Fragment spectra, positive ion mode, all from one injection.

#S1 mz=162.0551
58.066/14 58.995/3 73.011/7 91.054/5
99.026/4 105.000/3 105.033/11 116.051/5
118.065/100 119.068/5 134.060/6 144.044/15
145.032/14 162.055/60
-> Ion C9H8NO2+, likely [M+H]+ of C9H7NO2; structure open. Confidence 1.00. tR 2.3 min.
Assigned peaks: 162.055 C9H8NO2+ precursor; 144.044 C9H6NO+; 134.060 C8H8NO+; 118.065 C8H8N+; 105.033 C7H5O+; 91.054 C7H7+

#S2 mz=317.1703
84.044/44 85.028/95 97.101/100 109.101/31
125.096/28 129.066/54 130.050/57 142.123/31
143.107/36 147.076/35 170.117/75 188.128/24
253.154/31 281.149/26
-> Ion C14H25N2O6+, likely [M+H]+ of C14H24N2O6; structure open. Confidence 1.00. tR 2.3 min.
Assigned peaks: 281.149 C14H21N2O4+; 253.154 C13H21N2O3+; 188.128 C9H18NO3+; 170.117 C9H16NO2+; 147.076 C5H11N2O3+; 143.107 C8H15O2+; 142.123 C8H16NO+; 130.050 C5H8NO3+; 129.066 C5H9N2O2+; 125.096 C8H13O+; 109.101 C8H13+; 97.101 C7H13+; 85.028 C4H5O2+; 84.044 C4H6NO+

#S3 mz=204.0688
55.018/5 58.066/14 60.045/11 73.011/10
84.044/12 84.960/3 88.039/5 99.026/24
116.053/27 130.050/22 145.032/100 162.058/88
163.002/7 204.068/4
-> Composition C8H14NO3S+; not identified further. Class: Carboxylic acids and derivatives. Confidence 1.00. tR 2.3 min.
Assigned peaks: 204.068 C8H14NO3S+ precursor; 162.058 C6H12NO2S+; 145.032 C6H9O2S+; 130.050 C5H8NO3+; 116.053 C5H10NS+; 99.026 C5H7S+; 88.039 C3H6NO2+; 84.044 C4H6NO+; 73.011 C3H5S+; 60.045 C2H6NO+; 58.066 C3H8N+; 55.018 C3H3O+

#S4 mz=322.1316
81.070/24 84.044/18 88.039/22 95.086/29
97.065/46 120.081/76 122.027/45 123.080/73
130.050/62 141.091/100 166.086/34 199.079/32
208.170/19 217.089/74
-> Ion C13H24NO6S+, likely [M+H]+ of C13H23NO6S; structure open. Confidence 0.98. tR 2.4 min.
Assigned peaks: 217.089 C10H17O3S+; 199.079 C10H15O2S+; 166.086 C9H12NO2+; 141.091 C8H13O2+; 130.050 C5H8NO3+; 123.080 C8H11O+; 122.027 C3H8NO2S+; 120.081 C8H10N+; 97.065 C6H9O+; 95.086 C7H11+; 88.039 C3H6NO2+; 84.044 C4H6NO+; 81.070 C6H9+

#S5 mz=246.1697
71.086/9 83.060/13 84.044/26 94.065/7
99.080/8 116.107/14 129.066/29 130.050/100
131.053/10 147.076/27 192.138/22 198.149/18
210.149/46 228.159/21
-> Composition C12H24NO4+; not identified further. Confidence 0.99. tR 2.3 min.
Assigned peaks: 228.159 C12H22NO3+; 210.149 C12H20NO2+; 198.149 C11H20NO2+; 192.138 C12H18NO+; 130.050 C5H8NO3+; 116.107 C6H14NO+; 99.080 C6H11O+; 94.065 C6H8N+; 84.044 C4H6NO+; 71.086 C5H11+

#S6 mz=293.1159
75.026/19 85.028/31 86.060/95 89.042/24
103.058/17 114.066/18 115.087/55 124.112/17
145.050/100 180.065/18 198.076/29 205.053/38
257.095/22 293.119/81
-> Unassigned. tR 2.4 min.

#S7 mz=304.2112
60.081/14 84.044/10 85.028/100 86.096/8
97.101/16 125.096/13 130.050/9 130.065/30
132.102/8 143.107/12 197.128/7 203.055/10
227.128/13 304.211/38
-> Lipid: CAR 8:0;O (C15H29NO5, [M+H]+). tR 2.1 min.
Assigned peaks: 304.211 C15H30NO5+ precursor; 227.128 C12H19O4+; 143.107 C8H15O2+; 132.102 C6H14NO2+; 130.065 C9H8N+; 130.050 C5H8NO3+; 125.096 C8H13O+; 97.101 C7H13+; 86.096 C5H12N+; 85.028 C4H5O2+; 84.044 C4H6NO+; 60.081 C3H10N+

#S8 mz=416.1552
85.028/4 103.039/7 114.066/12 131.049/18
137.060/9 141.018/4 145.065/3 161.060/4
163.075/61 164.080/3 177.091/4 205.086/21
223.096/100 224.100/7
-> Ion C18H26NO10+, likely [M+NH4]+ of C18H22O10; structure open. Confidence 0.99. tR 2.3 min.
Assigned peaks: 223.096 C12H15O4+; 205.086 C12H13O3+; 163.075 C10H11O2+; 137.060 C8H9O2+; 131.049 C9H7O+; 103.039 C4H7O3+
Chance of each structure for C18H22O10 [M+NH4]+: COc1cc(CC2CCC(=O)O2)ccc1OC1OC(C(=O)O)C(O)C(O)C1O: 0.25; COc1ccc(CC2CCC(=O)O2)cc1OC1OC(C(=O)O)C(O)C(O)C1O: 0.07; not listed: 0.68

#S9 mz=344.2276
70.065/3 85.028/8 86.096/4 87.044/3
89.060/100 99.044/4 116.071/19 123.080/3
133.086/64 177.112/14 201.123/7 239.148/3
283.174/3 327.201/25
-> Best structure, with high confidence: heptaethylene glycol, OCCOCCOCCOCCOCCOCCOCCO (C14H30O8, [M+NH4]+). Class: Organooxygen compounds. Confidence 0.94. tR 2.2 min.
Assigned peaks: 327.201 C14H31O8+; 177.112 C8H17O4+ from *CCOCCOCCOCCO; 133.086 C6H13O3+ from *CCOCCOCCO; 99.044 C5H7O2+; 89.060 C4H9O2+ from *CCOCCO; 85.028 C4H5O2+
Chance of each structure for C14H30O8 [M+NH4]+: heptaethylene glycol, OCCOCCOCCOCCOCCOCCOCCO: 0.94; not listed: 0.06

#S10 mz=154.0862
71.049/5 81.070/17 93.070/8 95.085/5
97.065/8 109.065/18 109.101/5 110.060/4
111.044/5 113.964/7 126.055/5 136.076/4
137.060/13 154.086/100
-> Tentative composition C8H12NO2+. Confidence 0.76. tR 2.3 min.
Assigned peaks: 154.086 C8H12NO2+ precursor; 137.060 C8H9O2+; 136.076 C8H10NO+; 126.055 C6H8NO2+; 111.044 C6H7O2+; 110.060 C6H8NO+; 109.065 C7H9O+; 97.065 C6H9O+; 95.085 C7H11+; 93.070 C7H9+; 81.070 C6H9+; 71.049 C4H7O+

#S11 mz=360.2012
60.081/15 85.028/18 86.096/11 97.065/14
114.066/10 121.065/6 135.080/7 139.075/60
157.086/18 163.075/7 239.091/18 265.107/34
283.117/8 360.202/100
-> Ion C17H30NO7+, likely [M+H]+ of C17H29NO7; structure open. Confidence 0.92. tR 2.2 min.
Assigned peaks: 360.202 C17H30NO7+ precursor; 283.117 C14H19O6+; 265.107 C14H17O5+; 163.075 C10H11O2+; 157.086 C8H13O3+; 139.075 C8H11O2+; 135.080 C9H11O+; 121.065 C8H9O+; 97.065 C6H9O+; 86.096 C5H12N+; 85.028 C4H5O2+; 60.081 C3H10N+

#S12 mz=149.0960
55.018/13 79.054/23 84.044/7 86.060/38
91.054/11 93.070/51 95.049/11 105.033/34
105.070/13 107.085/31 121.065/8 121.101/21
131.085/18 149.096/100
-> Composition C10H13O+; not identified further. Confidence 1.00. tR 2.2 min.
Assigned peaks: 149.096 C10H13O+ precursor; 131.085 C10H11+; 121.101 C9H13+; 121.065 C8H9O+; 107.085 C8H11+; 105.070 C8H9+; 105.033 C7H5O+; 95.049 C6H7O+; 93.070 C7H9+; 91.054 C7H7+; 79.054 C6H7+; 55.018 C3H3O+

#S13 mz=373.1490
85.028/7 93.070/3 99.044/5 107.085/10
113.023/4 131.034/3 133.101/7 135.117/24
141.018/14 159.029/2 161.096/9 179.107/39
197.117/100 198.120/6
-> Ion C17H25O9+, likely [M+H]+ of C17H24O9; structure open. Confidence 0.99. tR 2.4 min.
Assigned peaks: 197.117 C11H17O3+; 179.107 C11H15O2+; 161.096 C11H13O+; 141.018 C6H5O4+; 135.117 C10H15+; 133.101 C10H13+; 107.085 C8H11+; 99.044 C5H7O2+; 85.028 C4H5O2+
Chance of each structure for C17H24O9 [M+H]+: CC1(C)CC(OC2OC(C(=O)O)C(O)C(O)C2O)CC2(C)OC(=O)C=C12 (in silico): 0.18; not listed: 0.82

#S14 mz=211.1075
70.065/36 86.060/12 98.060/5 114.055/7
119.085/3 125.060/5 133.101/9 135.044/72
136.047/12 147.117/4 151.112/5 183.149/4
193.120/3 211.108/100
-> Ion C10H15N2O3+, likely [M+H]+ of C10H14N2O3; structure open. Confidence 0.98. tR 2.3 min.
Assigned peaks: 211.108 C10H15N2O3+ precursor; 135.044 C8H7O2+; 125.060 C7H9O2+; 119.085 C9H11+; 114.055 C5H8NO2+; 98.060 C5H8NO+; 86.060 C4H8NO+; 70.065 C4H8N+
Chance of each structure for C10H14N2O3 [M+H]+: Cyclic-Pro-hyp, O=C1C2CC(O)CN2C(=O)C2CCCN12: 0.35; not listed: 0.65

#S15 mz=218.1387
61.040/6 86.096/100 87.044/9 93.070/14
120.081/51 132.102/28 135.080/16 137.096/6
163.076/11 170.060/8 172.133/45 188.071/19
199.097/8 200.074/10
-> Composition C10H20NO4+; not identified further. Confidence 1.00. tR 2.2 min.
Assigned peaks: 172.133 C9H18NO2+; 137.096 C9H13O+; 135.080 C9H11O+; 132.102 C6H14NO2+; 120.081 C8H10N+; 93.070 C7H9+; 87.044 C4H7O2+; 86.096 C5H12N+

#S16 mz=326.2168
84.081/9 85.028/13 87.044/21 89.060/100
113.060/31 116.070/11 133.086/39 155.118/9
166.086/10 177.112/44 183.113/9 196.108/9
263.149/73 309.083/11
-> Composition C14H32NO7+; not identified further. Another ion of the same compound would help confirm this. Confidence 0.96. tR 2.2 min.
Assigned peaks: 263.149 C12H23O6+; 177.112 C8H17O4+; 166.086 C9H12NO2+; 133.086 C6H13O3+; 116.070 C5H10NO2+; 113.060 C6H9O2+; 89.060 C4H9O2+; 87.044 C4H7O2+; 85.028 C4H5O2+; 84.081 C5H10N+

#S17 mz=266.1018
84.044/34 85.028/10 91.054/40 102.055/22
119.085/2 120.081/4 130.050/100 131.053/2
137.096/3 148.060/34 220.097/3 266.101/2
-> N-Phenylacetylglutamic acid, C13H15NO5, [M+H]+, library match (level 2). SMILES O=C(O)CCC(NC(=O)Cc1ccccc1)C(=O)O. tR 2.3 min.
Assigned peaks: 266.101 C13H16NO5+ precursor; 220.097 C12H14NO3+; 148.060 C5H10NO4+ from *NC(CCC(=O)O)C(=O)O; 130.050 C5H8NO3+; 102.055 C4H8NO2+; 91.054 C7H7+ benzyl/tropylium; 85.028 C4H5O2+; 84.044 C4H6NO+

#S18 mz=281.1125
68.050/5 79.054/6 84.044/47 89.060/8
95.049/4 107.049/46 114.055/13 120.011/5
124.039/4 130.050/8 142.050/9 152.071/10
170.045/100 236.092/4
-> Ion C13H17N2O5+, likely [M+H]+ of C13H16N2O5; structure open. Class: Carboxylic acids and derivatives. Confidence 0.96. tR 2.2 min.
Assigned peaks: 170.045 C7H8NO4+; 152.071 C8H10NO2+; 142.050 C6H8NO3+; 130.050 C5H8NO3+; 124.039 C6H6NO2+; 114.055 C5H8NO2+; 107.049 C7H7O+; 95.049 C6H7O+; 89.060 C4H9O2+; 84.044 C4H6NO+; 79.054 C6H7+; 68.050 C4H6N+
Chance of each structure for C13H16N2O5 [M+H]+: 5-amino-5-oxo-2-[(2-phenoxyacetyl)amino]pentanoic acid, NC(=O)CCC(NC(=O)COc1ccccc1)C(=O)O (in silico): 0.22; not listed: 0.78

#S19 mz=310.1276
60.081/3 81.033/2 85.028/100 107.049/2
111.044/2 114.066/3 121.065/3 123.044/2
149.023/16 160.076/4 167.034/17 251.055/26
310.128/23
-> Composition C15H20NO6+; not identified further. Confidence 0.94. tR 2.3 min.
Assigned peaks: 310.128 C15H20NO6+ precursor; 251.055 C12H11O6+; 167.034 C8H7O4+; 160.076 C10H10NO+; 149.023 C8H5O3+; 85.028 C4H5O2+

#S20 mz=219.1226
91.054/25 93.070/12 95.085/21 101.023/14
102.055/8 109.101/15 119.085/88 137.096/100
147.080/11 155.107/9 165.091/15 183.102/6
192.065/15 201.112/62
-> Ion C10H19O5+, likely [M+H]+ of C10H18O5; structure open. Confidence 0.99. tR 2.4 min.
Assigned peaks: 201.112 C10H17O4+; 183.102 C10H15O3+; 165.091 C10H13O2+; 155.107 C9H15O2+; 147.080 C10H11O+; 137.096 C9H13O+; 119.085 C9H11+; 109.101 C8H13+; 101.023 C4H5O3+; 95.085 C7H11+; 93.070 C7H9+; 91.054 C7H7+

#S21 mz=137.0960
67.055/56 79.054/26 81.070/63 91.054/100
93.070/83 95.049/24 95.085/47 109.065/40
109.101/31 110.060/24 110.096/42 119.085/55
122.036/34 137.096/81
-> Composition C9H13O+; not identified further. Confidence 1.00. May be an in-source fragment of S20. tR 2.4 min.
Assigned peaks: 137.096 C9H13O+ precursor; 119.085 C9H11+; 109.101 C8H13+; 109.065 C7H9O+; 95.085 C7H11+; 95.049 C6H7O+; 93.070 C7H9+; 91.054 C7H7+; 81.070 C6H9+; 79.054 C6H7+; 67.055 C5H7+

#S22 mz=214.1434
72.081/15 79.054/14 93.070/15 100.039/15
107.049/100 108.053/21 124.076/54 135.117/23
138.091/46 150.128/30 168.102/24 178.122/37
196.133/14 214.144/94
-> Composition C11H20NO3+; not identified further. Confidence 0.99. tR 2.4 min.
Assigned peaks: 214.144 C11H20NO3+ precursor; 196.133 C11H18NO2+; 178.122 C11H16NO+; 168.102 C9H14NO2+; 150.128 C10H16N+; 138.091 C8H12NO+; 135.117 C10H15+; 124.076 C7H10NO+; 107.049 C7H7O+; 100.039 C4H6NO2+; 93.070 C7H9+; 79.054 C6H7+; 72.081 C4H10N+

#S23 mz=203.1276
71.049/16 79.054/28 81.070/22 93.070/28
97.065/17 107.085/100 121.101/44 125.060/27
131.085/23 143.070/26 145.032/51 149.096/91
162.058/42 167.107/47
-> Ion C10H19O4+, likely [M+H]+ of C10H18O4; structure open. Confidence 0.93. tR 2.2 min.
Assigned peaks: 167.107 C10H15O2+; 149.096 C10H13O+; 143.070 C7H11O3+; 131.085 C10H11+; 125.060 C7H9O2+; 121.101 C9H13+; 107.085 C8H11+; 97.065 C6H9O+; 93.070 C7H9+; 81.070 C6H9+; 79.054 C6H7+; 71.049 C4H7O+

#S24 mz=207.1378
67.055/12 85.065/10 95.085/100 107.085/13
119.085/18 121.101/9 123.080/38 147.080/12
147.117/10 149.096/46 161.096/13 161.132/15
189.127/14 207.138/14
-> Composition C13H19O2+; not identified further. Confidence 1.00. tR 2.3 min.
Assigned peaks: 207.138 C13H19O2+ precursor; 189.127 C13H17O+; 161.132 C12H17+; 161.096 C11H13O+; 149.096 C10H13O+; 147.117 C11H15+; 147.080 C10H11O+; 123.080 C8H11O+; 121.101 C9H13+; 119.085 C9H11+; 107.085 C8H11+; 95.085 C7H11+; 85.065 C5H9O+; 67.055 C5H7+

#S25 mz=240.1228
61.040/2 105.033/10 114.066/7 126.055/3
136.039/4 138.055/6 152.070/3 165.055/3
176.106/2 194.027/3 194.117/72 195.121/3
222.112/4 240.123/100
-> Ion C12H18NO4+, likely [M+H]+ of C12H17NO4; structure open. Class: Carboxylic acids and derivatives. Confidence 0.98. tR 2.3 min.
Assigned peaks: 240.123 C12H18NO4+ precursor; 222.112 C12H16NO3+; 194.117 C11H16NO2+; 152.070 C8H10NO2+; 138.055 C7H8NO2+; 136.039 C7H6NO2+; 105.033 C7H5O+
Chance of each structure for C12H17NO4 [M+H]+: CC(C)CC(Nc1ccc(O)c(O)c1)C(=O)O (in silico): 0.13; 2-(3,4-dihydroxyanilino)-2,3-dimethylbutanoic acid, CC(C)C(C)(Nc1ccc(O)c(O)c1)C(=O)O: 0.03; not listed: 0.84

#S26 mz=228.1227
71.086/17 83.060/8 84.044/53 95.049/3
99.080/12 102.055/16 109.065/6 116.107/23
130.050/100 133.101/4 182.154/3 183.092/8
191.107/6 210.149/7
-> Composition C11H18NO4+; not identified further. Confidence 1.00. tR 2.2 min.
Assigned peaks: 130.050 C5H8NO3+; 116.107 C6H14NO+; 109.065 C7H9O+; 102.055 C4H8NO2+; 99.080 C6H11O+; 84.044 C4H6NO+; 71.086 C5H11+

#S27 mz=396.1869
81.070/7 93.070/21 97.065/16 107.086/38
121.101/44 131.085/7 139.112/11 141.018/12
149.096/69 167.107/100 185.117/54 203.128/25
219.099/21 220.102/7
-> Ion C16H30NO10+, likely [M+NH4]+ of C16H26O10; structure open. Confidence 0.99. tR 2.4 min.
Assigned peaks: 203.128 C10H19O4+; 185.117 C10H17O3+; 167.107 C10H15O2+; 149.096 C10H13O+; 141.018 C6H5O4+; 139.112 C9H15O+; 131.085 C10H11+; 121.101 C9H13+; 107.086 C8H11+; 97.065 C6H9O+; 93.070 C7H9+; 81.070 C6H9+

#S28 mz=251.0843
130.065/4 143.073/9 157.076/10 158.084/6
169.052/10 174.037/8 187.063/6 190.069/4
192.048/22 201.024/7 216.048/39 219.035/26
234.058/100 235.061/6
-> Ion C12H15N2O2S+, likely [M+H]+ of C12H14N2O2S; structure open. Confidence 0.99. tR 2.2 min.
Assigned peaks: 234.058 C12H12NO2S+; 219.035 C11H9NO2S+•; 216.048 C12H10NOS+; 192.048 C10H10NOS+; 190.069 C11H12NS+; 174.037 C10H8NS+; 157.076 C10H9N2+; 130.065 C9H8N+
Chance of each structure for C12H14N2O2S [M+H]+: CSc1[nH]c2ccccc2c1CC(N)C(=O)O (in silico): 0.18; not listed: 0.82

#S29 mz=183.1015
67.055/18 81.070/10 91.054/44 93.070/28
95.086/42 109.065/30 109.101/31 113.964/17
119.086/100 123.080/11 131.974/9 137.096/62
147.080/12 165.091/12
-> Ion C10H15O3+, likely [M+H]+ of C10H14O3; structure open. Confidence 0.81. tR 2.4 min.
Assigned peaks: 165.091 C10H13O2+; 147.080 C10H11O+; 137.096 C9H13O+; 123.080 C8H11O+; 119.086 C9H11+; 109.101 C8H13+; 109.065 C7H9O+; 95.086 C7H11+; 93.070 C7H9+; 91.054 C7H7+; 81.070 C6H9+; 67.055 C5H7+

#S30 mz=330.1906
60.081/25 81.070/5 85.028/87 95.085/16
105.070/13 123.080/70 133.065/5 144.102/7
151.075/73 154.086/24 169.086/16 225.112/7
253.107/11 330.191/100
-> CAR 9:2;O2, C16H27NO6, [M+H]+; acylcarnitine by its class-specific fragments. tR 2.4 min.
Assigned peaks: 330.191 C16H28NO6+ precursor; 253.107 C13H17O5+; 225.112 C12H17O4+; 169.086 C9H13O3+; 154.086 C8H12NO2+; 151.075 C9H11O2+; 144.102 C7H14NO2+; 133.065 C9H9O+; 123.080 C8H11O+; 105.070 C8H9+; 95.085 C7H11+; 85.028 C4H5O2+; 81.070 C6H9+; 60.081 C3H10N+

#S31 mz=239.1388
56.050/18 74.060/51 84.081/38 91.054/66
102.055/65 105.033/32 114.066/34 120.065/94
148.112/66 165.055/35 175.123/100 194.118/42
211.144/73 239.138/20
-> Tentative composition C12H19N2O3+. Confidence 0.63. tR 2.3 min.
Assigned peaks: 239.138 C12H19N2O3+ precursor; 211.144 C11H19N2O2+; 194.118 C11H16NO2+; 175.123 C11H15N2+; 165.055 C9H9O3+; 148.112 C10H14N+; 120.065 C4H10NO3+; 105.033 C7H5O+; 102.055 C4H8NO2+; 91.054 C7H7+; 84.081 C5H10N+; 74.060 C3H8NO+; 56.050 C3H6N+

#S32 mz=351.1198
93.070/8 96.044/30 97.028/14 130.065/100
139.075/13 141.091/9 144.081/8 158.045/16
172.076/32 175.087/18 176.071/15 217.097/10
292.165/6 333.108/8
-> Ion C16H19N2O7+, likely [M+H]+ of C16H18N2O7; structure open. Confidence 0.97. tR 2.1 min.
Assigned peaks: 333.108 C16H17N2O6+; 217.097 C12H13N2O2+; 176.071 C10H10NO2+; 175.087 C10H11N2O+; 172.076 C11H10NO+; 158.045 C6H8NO4+; 144.081 C10H10N+; 141.091 C8H13O2+; 139.075 C8H11O2+; 130.065 C9H8N+; 97.028 C5H5O2+; 96.044 C5H6NO+; 93.070 C7H9+

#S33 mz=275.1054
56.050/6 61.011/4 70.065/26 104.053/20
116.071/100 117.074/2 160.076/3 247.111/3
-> Ion C11H19N2O4S+, likely [M+H]+ of C11H18N2O4S; structure open. Confidence 1.00. tR 2.1 min.
Assigned peaks: 116.071 C5H10NO2+; 104.053 C4H10NS+; 70.065 C4H8N+; 56.050 C3H6N+
Chance of each structure for C11H18N2O4S [M+H]+: CSCCC(NC=O)C(=O)N1CCCC1C(=O)O (in silico): 0.23; not listed: 0.77

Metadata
Species: Homo sapiens
Instrument: Q Exactive
Method: C18 RP-UHPLC, positive mode, Q Exactive
Material: urine
Dataset: IIN - Seed Urine Data
Tags: Urine, Diabetes, Human
Accession: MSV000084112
